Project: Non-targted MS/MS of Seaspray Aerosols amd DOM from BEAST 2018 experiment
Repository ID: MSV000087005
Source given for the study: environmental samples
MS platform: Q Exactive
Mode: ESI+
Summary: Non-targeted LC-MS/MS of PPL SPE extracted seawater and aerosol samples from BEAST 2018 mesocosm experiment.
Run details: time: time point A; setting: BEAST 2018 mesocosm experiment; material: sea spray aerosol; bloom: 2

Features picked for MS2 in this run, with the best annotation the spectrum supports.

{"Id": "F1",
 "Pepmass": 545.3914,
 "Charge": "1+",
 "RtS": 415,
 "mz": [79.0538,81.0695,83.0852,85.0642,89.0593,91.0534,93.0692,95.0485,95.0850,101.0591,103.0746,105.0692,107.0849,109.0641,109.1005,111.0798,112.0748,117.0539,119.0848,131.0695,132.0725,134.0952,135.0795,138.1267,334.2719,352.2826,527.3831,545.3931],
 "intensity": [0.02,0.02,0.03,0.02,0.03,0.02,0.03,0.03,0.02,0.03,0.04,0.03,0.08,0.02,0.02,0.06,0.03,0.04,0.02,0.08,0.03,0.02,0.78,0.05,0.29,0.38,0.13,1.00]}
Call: Ion formula C32H53N2O5+; adduct and structure open.
Assigned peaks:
  93.0692 = C7H9+
  95.0485 = C6H7O+
  103.0746 = C5H11O2+
  107.0849 = C8H11+
  111.0798 = C7H11O+
  117.0539 = C5H9O3+
  131.0695 = C6H11O3+
  135.0795 = C9H11O+
  138.1267 = C9H16N+
  334.2719 = C21H36NO2+
  352.2826 = C21H38NO3+
  545.3931 = precursor

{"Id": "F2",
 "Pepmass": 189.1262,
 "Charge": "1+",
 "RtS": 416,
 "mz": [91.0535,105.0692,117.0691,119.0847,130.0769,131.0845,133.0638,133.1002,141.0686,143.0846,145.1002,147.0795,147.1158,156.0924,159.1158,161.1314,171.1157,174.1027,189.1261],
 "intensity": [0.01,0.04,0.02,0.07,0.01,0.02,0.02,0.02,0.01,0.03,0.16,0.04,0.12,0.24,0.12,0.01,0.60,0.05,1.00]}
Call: Ion formula C13H17O+; adduct and structure open.
Assigned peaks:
  105.0692 = C8H9+
  119.0847 = C9H11+
  143.0846 = C11H11+
  145.1002 = C11H13+
  147.0795 = C10H11O+
  147.1158 = C11H15+
  156.0924 = C12H12+•
  159.1158 = C12H15+
  171.1157 = C13H15+
  189.1261 = precursor

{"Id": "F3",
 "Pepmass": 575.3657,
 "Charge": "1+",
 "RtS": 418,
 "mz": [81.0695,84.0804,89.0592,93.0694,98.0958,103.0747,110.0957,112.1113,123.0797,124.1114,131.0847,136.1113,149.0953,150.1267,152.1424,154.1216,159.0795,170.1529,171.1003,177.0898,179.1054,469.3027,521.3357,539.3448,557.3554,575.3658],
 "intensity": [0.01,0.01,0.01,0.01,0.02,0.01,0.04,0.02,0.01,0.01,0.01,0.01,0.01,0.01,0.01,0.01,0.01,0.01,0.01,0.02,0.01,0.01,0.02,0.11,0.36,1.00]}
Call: Likely formula C32H50N2O7 ([M+H]+, ion C32H51N2O7+).
Assigned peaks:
  98.0958 = C6H12N+
  110.0957 = C7H12N+
  112.1113 = C7H14N+
  177.0898 = C11H13O2+
  521.3357 = C32H45N2O4+
  539.3448 = C32H47N2O5+
  557.3554 = C32H49N2O6+
  575.3658 = precursor

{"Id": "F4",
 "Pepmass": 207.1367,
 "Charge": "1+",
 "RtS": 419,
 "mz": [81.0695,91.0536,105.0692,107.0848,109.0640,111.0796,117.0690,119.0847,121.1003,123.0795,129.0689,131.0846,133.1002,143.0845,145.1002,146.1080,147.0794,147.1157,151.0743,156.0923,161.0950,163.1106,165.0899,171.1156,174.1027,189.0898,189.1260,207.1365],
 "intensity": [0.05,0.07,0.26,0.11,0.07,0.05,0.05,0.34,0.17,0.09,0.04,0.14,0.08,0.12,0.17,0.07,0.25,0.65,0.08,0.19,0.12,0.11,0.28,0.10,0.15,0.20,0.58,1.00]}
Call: Ion formula C13H19O2+; adduct and structure open.
Assigned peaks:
  81.0695 = C6H9+
  91.0536 = C7H7+
  105.0692 = C8H9+
  107.0848 = C8H11+
  109.0640 = C7H9O+
  111.0796 = C7H11O+
  117.0690 = C9H9+
  119.0847 = C9H11+
  121.1003 = C9H13+
  123.0795 = C8H11O+
  129.0689 = C10H9+
  131.0846 = C10H11+
  133.1002 = C10H13+
  143.0845 = C11H11+
  145.1002 = C11H13+
  146.1080 = C11H14+•
  147.0794 = C10H11O+
  147.1157 = C11H15+
  151.0743 = C9H11O2+
  156.0923 = C12H12+•
  161.0950 = C11H13O+
  163.1106 = C11H15O+
  165.0899 = C10H13O2+
  171.1156 = C13H15+
  174.1027 = C12H14O+•
  189.1260 = C13H17O+
  207.1365 = precursor

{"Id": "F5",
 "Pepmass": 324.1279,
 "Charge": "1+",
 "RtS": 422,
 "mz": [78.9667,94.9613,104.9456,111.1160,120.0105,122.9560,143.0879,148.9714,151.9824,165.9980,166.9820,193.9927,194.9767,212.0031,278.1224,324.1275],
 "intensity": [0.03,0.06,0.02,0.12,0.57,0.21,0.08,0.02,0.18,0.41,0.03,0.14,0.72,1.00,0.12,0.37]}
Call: Likely formula C13H25NO4S2 ([M+H]+, ion C13H26NO4S2+). Class: Carboxylic acids and derivatives.
Assigned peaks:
  94.9613 = CH3OS2+
  111.1160 = C8H15+
  120.0105 = C3H6NO2S+
  122.9560 = C2H3O2S2+
  143.0879 = C8H15S+
  151.9824 = C3H6NO2S2+
  165.9980 = C4H8NO2S2+
  193.9927 = C5H8NO3S2+
  194.9767 = C5H7O4S2+
  212.0031 = C5H10NO4S2+
  278.1224 = C12H24NO2S2+
  324.1275 = precursor
Chance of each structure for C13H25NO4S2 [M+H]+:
  CCCCCCCCOC(=O)CSSCC(N)C(=O)O (in silico): 14%
  CCCCC(CC)COC(=O)CSSCC(N)C(=O)O (in silico): 5%
  other: 81%

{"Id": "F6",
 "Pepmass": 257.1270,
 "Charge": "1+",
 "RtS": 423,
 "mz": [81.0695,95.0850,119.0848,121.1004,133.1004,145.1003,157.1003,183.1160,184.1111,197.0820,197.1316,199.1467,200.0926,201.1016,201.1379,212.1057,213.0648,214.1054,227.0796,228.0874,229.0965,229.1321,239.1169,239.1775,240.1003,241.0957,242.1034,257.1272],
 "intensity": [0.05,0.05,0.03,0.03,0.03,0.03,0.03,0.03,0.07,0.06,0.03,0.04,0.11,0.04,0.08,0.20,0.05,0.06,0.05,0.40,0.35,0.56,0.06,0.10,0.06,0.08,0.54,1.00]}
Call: Ion formula C15H17N2O2+; adduct and structure open.
Assigned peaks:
  81.0695 = C6H9+
  95.0850 = C7H11+
  119.0848 = C9H11+
  121.1004 = C9H13+
  133.1004 = C10H13+
  145.1003 = C11H13+
  157.1003 = C12H13+
  183.1160 = C14H15+
  184.1111 = C13H14N+
  197.0820 = C13H11NO+•
  200.0926 = C12H12N2O+•
  201.1016 = C12H13N2O+
  201.1379 = C13H17N2+
  212.1057 = C14H14NO+
  213.0648 = C12H9N2O2+
  227.0796 = C13H11N2O2+
  228.0874 = C13H12N2O2+•
  229.0965 = C13H13N2O2+
  229.1321 = C14H17N2O+
  239.1169 = C15H15N2O+
  240.1003 = C15H14NO2+
  241.0957 = C14H13N2O2+
  242.1034 = C14H14N2O2+•
  257.1272 = precursor

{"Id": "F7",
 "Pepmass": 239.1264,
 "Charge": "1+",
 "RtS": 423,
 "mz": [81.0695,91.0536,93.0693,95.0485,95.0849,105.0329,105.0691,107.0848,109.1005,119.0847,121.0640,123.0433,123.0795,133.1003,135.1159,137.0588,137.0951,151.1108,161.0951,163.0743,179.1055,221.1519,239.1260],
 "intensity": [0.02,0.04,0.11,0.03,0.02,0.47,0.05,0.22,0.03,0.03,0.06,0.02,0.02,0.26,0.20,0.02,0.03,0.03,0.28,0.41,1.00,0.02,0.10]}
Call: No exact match. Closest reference: Loliolide, CC1(C)CC(O)CC2(C)OC(=O)C=C12 ([M+H]+ 197.1172), shifted by +42.0106 (+C2H2O). Formula C13H18O4, [M+H]+. Likely change: an acetyl group added. Treat the relationship as a lead only.
Assigned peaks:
  81.0695 = C6H9+
  91.0536 = C7H7+
  93.0693 = C7H9+
  95.0485 = C6H7O+
  95.0849 = C7H11+
  105.0691 = C8H9+
  107.0848 = C8H11+
  109.1005 = C8H13+
  119.0847 = C9H11+
  121.0640 = C8H9O+
  123.0433 = C7H7O2+
  123.0795 = C8H11O+
  133.1003 = C10H13+
  135.1159 = C10H15+
  137.0588 = C8H9O2+
  137.0951 = C9H13O+
  151.1108 = C10H15O+
  161.0951 = C11H13O+
  163.0743 = C10H11O2+
  179.1055 = C11H15O2+
  239.1260 = precursor

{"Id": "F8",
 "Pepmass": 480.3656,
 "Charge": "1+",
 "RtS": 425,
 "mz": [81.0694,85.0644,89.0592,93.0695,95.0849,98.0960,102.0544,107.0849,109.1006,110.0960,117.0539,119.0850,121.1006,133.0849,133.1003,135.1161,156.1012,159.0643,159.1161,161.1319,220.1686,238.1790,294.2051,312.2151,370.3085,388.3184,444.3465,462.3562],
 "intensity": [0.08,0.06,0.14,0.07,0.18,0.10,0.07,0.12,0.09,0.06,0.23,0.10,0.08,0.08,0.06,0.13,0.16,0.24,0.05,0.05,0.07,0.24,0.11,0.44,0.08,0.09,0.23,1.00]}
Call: Ion formula C28H50NO5+; adduct and structure open.
Assigned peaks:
  81.0694 = C6H9+
  85.0644 = C5H9O+
  93.0695 = C7H9+
  95.0849 = C7H11+
  98.0960 = C6H12N+
  102.0544 = C4H8NO2+
  107.0849 = C8H11+
  109.1006 = C8H13+
  110.0960 = C7H12N+
  117.0539 = C5H9O3+
  119.0850 = C9H11+
  121.1006 = C9H13+
  133.1003 = C10H13+
  135.1161 = C10H15+
  156.1012 = C8H14NO2+
  159.0643 = C7H11O4+
  159.1161 = C12H15+
  161.1319 = C12H17+
  220.1686 = C14H22NO+
  238.1790 = C14H24NO2+
  294.2051 = C17H28NO3+
  312.2151 = C17H30NO4+
  370.3085 = C25H40NO+
  388.3184 = C25H42NO2+
  462.3562 = C28H48NO4+

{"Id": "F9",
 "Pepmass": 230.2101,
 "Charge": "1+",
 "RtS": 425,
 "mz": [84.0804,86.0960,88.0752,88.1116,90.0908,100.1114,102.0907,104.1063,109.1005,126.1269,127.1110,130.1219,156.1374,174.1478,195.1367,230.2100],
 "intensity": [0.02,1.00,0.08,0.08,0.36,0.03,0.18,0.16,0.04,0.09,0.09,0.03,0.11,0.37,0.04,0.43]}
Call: Ion formula C13H28NO2+; adduct and structure open.
Assigned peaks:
  86.0960 = C5H12N+
  88.0752 = C4H10NO+
  88.1116 = C5H14N+
  90.0908 = C4H12NO+
  102.0907 = C5H12NO+
  104.1063 = C5H14NO+
  126.1269 = C8H16N+
  127.1110 = C8H15O+
  156.1374 = C9H18NO+
  174.1478 = C9H20NO2+
  230.2100 = precursor

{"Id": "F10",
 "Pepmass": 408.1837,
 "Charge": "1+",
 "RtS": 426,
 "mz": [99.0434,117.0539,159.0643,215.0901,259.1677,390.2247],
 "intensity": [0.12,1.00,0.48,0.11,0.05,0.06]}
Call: Likely formula C17H26O10 ([M+NH4]+, ion C17H30NO10+).
Assigned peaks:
  99.0434 = C5H7O2+
  117.0539 = C5H9O3+
  159.0643 = C7H11O4+
  215.0901 = C10H15O5+

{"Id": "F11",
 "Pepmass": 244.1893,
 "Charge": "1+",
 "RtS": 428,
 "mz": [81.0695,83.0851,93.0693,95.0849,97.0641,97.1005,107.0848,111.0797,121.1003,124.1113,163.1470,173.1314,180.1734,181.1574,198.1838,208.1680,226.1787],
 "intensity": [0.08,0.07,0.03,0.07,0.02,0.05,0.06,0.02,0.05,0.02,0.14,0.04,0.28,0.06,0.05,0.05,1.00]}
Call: Likely formula C13H25NO3 ([M+H]+, ion C13H26NO3+). Class: Fatty Acyls.
Assigned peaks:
  81.0695 = C6H9+
  83.0851 = C6H11+
  95.0849 = C7H11+
  97.1005 = C7H13+
  107.0848 = C8H11+
  121.1003 = C9H13+
  163.1470 = C12H19+
  173.1314 = C13H17+
  180.1734 = C12H22N+
  181.1574 = C12H21O+
  198.1838 = C12H24NO+
  208.1680 = C13H22NO+
  226.1787 = C13H24NO2+
Chance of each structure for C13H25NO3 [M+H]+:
  13-amino-13-oxotridecanoic acid, NC(=O)CCCCCCCCCCCC(=O)O (in silico): 21%
  other: 79%

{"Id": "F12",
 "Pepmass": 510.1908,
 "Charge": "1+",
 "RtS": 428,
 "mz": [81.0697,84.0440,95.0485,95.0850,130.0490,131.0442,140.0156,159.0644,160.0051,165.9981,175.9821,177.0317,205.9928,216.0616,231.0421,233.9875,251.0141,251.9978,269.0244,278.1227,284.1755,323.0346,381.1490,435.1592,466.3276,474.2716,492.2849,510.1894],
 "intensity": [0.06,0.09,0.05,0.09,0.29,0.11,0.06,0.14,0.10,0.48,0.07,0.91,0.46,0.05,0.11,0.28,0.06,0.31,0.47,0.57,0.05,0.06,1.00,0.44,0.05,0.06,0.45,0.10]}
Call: Likely formula C20H35N3O8S2 ([M+H]+, ion C20H36N3O8S2+). Class: Carboxylic acids and derivatives.
Assigned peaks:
  81.0697 = C6H9+
  84.0440 = C4H6NO+
  95.0485 = C6H7O+
  95.0850 = C7H11+
  130.0490 = C5H8NO3+
  131.0442 = C4H7N2O3+
  140.0156 = C6H6NOS+
  159.0644 = C7H11O4+
  160.0051 = C5H6NO3S+
  165.9981 = C4H8NO2S2+
  205.9928 = C6H8NO3S2+
  216.0616 = C8H14N3S2+
  233.9875 = C7H8NO4S2+
  251.9978 = C7H10NO5S2+
  278.1227 = C12H24NO2S2+
  323.0346 = C10H15N2O6S2+
  381.1490 = C15H29N2O5S2+
  435.1592 = C18H31N2O6S2+
  510.1894 = precursor

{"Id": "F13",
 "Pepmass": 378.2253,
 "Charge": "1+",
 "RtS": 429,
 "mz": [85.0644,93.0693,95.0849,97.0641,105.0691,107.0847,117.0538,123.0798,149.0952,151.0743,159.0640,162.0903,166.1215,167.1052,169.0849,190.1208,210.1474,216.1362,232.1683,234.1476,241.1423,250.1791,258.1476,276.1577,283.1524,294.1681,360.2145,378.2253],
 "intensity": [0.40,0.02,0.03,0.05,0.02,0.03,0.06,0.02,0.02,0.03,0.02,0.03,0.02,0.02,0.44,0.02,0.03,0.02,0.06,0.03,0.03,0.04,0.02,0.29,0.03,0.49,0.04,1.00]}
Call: Ion formula C21H32NO5+; adduct and structure open.
Assigned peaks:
  85.0644 = C5H9O+
  95.0849 = C7H11+
  97.0641 = C6H9O+
  107.0847 = C8H11+
  117.0538 = C5H9O3+
  123.0798 = C8H11O+
  151.0743 = C9H11O2+
  162.0903 = C10H12NO+
  166.1215 = C10H16NO+
  169.0849 = C9H13O3+
  190.1208 = C12H16NO+
  210.1474 = C12H20NO2+
  232.1683 = C15H22NO+
  234.1476 = C14H20NO2+
  241.1423 = C13H21O4+
  250.1791 = C15H24NO2+
  258.1476 = C16H20NO2+
  276.1577 = C16H22NO3+
  283.1524 = C15H23O5+
  294.1681 = C16H24NO4+
  360.2145 = C21H30NO4+
  378.2253 = precursor

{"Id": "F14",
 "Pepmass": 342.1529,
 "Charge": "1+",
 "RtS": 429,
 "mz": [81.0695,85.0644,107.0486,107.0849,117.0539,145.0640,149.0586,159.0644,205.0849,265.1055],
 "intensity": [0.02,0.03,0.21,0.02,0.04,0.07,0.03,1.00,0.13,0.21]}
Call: Likely formula C16H20O7 ([M+NH4]+, ion C16H24NO7+).
Assigned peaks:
  107.0486 = C7H7O+
  117.0539 = C5H9O3+
  145.0640 = C10H9O+
  159.0644 = C7H11O4+
  205.0849 = C12H13O3+
  265.1055 = C14H17O5+
Chance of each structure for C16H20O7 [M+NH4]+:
  1,3-diacetyloxypropan-2-yl 3-(4-hydroxyphenyl)propanoate, CC(=O)OCC(COC(C)=O)OC(=O)CCc1ccc(O)cc1: 11%
  other: 89%

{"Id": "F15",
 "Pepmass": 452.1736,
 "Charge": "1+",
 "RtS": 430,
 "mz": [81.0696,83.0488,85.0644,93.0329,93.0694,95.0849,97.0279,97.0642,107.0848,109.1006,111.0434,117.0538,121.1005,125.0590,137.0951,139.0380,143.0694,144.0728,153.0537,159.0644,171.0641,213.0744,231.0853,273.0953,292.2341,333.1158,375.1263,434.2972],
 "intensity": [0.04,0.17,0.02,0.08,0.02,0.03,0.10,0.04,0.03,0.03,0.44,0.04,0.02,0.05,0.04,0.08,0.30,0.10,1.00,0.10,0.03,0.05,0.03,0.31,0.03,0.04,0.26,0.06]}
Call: Likely formula C18H26O12 ([M+NH4]+, ion C18H30NO12+).
Assigned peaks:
  83.0488 = C5H7O+
  93.0329 = C6H5O+
  97.0279 = C5H5O2+
  97.0642 = C6H9O+
  111.0434 = C6H7O2+
  117.0538 = C5H9O3+
  125.0590 = C7H9O2+
  137.0951 = C9H13O+
  139.0380 = C7H7O3+
  143.0694 = C7H11O3+
  153.0537 = C8H9O3+
  159.0644 = C7H11O4+
  213.0744 = C10H13O5+
  273.0953 = C12H17O7+
  375.1263 = C16H23O10+
Chance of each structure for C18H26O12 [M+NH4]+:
  [(2S,3R,4R,5R)-2,3,4,5,6-pentaacetyloxyhexyl] acetate, CC(=O)OCC(OC(C)=O)C(OC(C)=O)C(OC(C)=O)C(COC(C)=O)OC(C)=O: 28%
  [2,3,4-triacetyloxy-2,3-bis(acetyloxymethyl)butyl] acetate, CC(=O)OCC(COC(C)=O)(OC(C)=O)C(COC(C)=O)(COC(C)=O)OC(C)=O: 7%
  other: 65%

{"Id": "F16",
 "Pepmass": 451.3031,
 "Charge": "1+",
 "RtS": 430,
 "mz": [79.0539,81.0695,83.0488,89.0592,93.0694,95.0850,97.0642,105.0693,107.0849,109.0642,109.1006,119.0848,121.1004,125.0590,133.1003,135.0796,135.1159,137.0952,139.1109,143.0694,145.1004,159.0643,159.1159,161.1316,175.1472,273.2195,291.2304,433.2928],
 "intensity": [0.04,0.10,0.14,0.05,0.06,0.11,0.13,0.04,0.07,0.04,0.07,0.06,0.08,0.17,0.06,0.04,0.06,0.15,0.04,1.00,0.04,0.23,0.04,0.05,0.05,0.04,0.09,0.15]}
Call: Ion formula C26H43O6+; adduct and structure open.
Assigned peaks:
  79.0539 = C6H7+
  81.0695 = C6H9+
  83.0488 = C5H7O+
  93.0694 = C7H9+
  95.0850 = C7H11+
  97.0642 = C6H9O+
  105.0693 = C8H9+
  107.0849 = C8H11+
  109.1006 = C8H13+
  119.0848 = C9H11+
  121.1004 = C9H13+
  125.0590 = C7H9O2+
  133.1003 = C10H13+
  135.1159 = C10H15+
  137.0952 = C9H13O+
  143.0694 = C7H11O3+
  145.1004 = C11H13+
  159.0643 = C7H11O4+
  159.1159 = C12H15+
  161.1316 = C12H17+
  175.1472 = C13H19+
  291.2304 = C19H31O2+
  433.2928 = C26H41O5+

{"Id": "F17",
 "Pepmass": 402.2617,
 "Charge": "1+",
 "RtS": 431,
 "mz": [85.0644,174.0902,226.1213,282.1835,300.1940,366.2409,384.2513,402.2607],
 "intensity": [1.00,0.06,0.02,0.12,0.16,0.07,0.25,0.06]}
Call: Likely formula C24H35NO4 ([M+H]+, ion C24H36NO4+).
Assigned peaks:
  85.0644 = C5H9O+
  174.0902 = C11H12NO+
  282.1835 = C19H24NO+
  300.1940 = C19H26NO2+
  366.2409 = C24H32NO2+
  384.2513 = C24H34NO3+
  402.2607 = precursor

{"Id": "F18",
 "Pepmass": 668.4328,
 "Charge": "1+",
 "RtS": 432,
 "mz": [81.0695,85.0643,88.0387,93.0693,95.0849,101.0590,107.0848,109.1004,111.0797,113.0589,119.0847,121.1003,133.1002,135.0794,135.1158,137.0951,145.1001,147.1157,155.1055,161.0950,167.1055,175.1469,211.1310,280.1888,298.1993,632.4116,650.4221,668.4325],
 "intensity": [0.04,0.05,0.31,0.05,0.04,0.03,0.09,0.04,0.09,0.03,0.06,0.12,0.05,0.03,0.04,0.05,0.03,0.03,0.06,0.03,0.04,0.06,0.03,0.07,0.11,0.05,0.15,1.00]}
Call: Ion formula C36H62NO10+; adduct and structure open.
Assigned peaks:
  81.0695 = C6H9+
  85.0643 = C5H9O+
  88.0387 = C3H6NO2+
  93.0693 = C7H9+
  95.0849 = C7H11+
  101.0590 = C5H9O2+
  107.0848 = C8H11+
  109.1004 = C8H13+
  111.0797 = C7H11O+
  113.0589 = C6H9O2+
  119.0847 = C9H11+
  121.1003 = C9H13+
  133.1002 = C10H13+
  135.0794 = C9H11O+
  135.1158 = C10H15+
  137.0951 = C9H13O+
  145.1001 = C11H13+
  147.1157 = C11H15+
  155.1055 = C9H15O2+
  161.0950 = C11H13O+
  167.1055 = C10H15O2+
  175.1469 = C13H19+
  211.1310 = C12H19O3+
  280.1888 = C16H26NO3+
  298.1993 = C16H28NO4+
  632.4116 = C36H58NO8+
  650.4221 = C36H60NO9+
  668.4325 = precursor

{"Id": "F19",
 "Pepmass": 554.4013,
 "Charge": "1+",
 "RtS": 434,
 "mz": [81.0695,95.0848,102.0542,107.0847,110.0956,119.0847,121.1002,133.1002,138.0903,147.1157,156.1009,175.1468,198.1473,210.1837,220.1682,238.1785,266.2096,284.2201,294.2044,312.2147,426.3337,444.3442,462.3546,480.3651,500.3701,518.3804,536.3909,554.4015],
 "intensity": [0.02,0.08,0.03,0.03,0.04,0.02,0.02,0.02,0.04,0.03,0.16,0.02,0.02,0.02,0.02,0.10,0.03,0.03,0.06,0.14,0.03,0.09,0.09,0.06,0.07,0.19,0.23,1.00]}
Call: Likely formula C31H55NO7 ([M+H]+, ion C31H56NO7+).
Assigned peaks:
  81.0695 = C6H9+
  95.0848 = C7H11+
  102.0542 = C4H8NO2+
  107.0847 = C8H11+
  110.0956 = C7H12N+
  119.0847 = C9H11+
  121.1002 = C9H13+
  133.1002 = C10H13+
  138.0903 = C8H12NO+
  147.1157 = C11H15+
  156.1009 = C8H14NO2+
  175.1468 = C13H19+
  198.1473 = C11H20NO2+
  210.1837 = C13H24NO+
  220.1682 = C14H22NO+
  238.1785 = C14H24NO2+
  266.2096 = C16H28NO2+
  284.2201 = C16H30NO3+
  294.2044 = C17H28NO3+
  312.2147 = C17H30NO4+
  426.3337 = C28H44NO2+
  444.3442 = C28H46NO3+
  462.3546 = C28H48NO4+
  480.3651 = C28H50NO5+
  500.3701 = C31H50NO4+
  518.3804 = C31H52NO5+
  536.3909 = C31H54NO6+
  554.4015 = precursor

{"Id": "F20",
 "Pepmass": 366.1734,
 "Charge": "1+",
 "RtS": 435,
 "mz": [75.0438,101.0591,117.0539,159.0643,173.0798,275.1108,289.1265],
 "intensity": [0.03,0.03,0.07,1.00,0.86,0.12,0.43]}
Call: Likely formula C15H24O9 ([M+NH4]+, ion C15H28NO9+).
Assigned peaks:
  117.0539 = C5H9O3+
  159.0643 = C7H11O4+
  173.0798 = C8H13O4+
  275.1108 = C12H19O7+
  289.1265 = C13H21O7+

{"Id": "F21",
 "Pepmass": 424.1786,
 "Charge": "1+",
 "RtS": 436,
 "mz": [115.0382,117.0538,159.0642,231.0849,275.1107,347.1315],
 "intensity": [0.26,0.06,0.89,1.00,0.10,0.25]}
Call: Likely formula C17H26O11 ([M+NH4]+, ion C17H30NO11+). Class: Carboxylic acids and derivatives.
Assigned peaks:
  115.0382 = C5H7O3+
  117.0538 = C5H9O3+
  159.0642 = C7H11O4+
  231.0849 = C10H15O6+
  275.1107 = C12H19O7+
  347.1315 = C15H23O9+

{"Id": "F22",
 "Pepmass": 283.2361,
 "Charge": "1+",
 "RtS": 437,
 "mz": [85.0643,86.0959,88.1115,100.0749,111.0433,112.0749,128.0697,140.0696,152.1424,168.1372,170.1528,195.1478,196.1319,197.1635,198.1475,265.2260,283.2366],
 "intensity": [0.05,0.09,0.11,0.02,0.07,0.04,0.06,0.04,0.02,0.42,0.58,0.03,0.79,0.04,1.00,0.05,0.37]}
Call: Ion formula C16H31N2O2+; adduct and structure open.
Assigned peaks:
  85.0643 = C5H9O+
  86.0959 = C5H12N+
  88.1115 = C5H14N+
  111.0433 = C6H7O2+
  112.0749 = C6H10NO+
  128.0697 = C6H10NO2+
  140.0696 = C7H10NO2+
  168.1372 = C10H18NO+
  170.1528 = C10H20NO+
  196.1319 = C11H18NO2+
  198.1475 = C11H20NO2+
  265.2260 = C16H29N2O+
  283.2366 = precursor
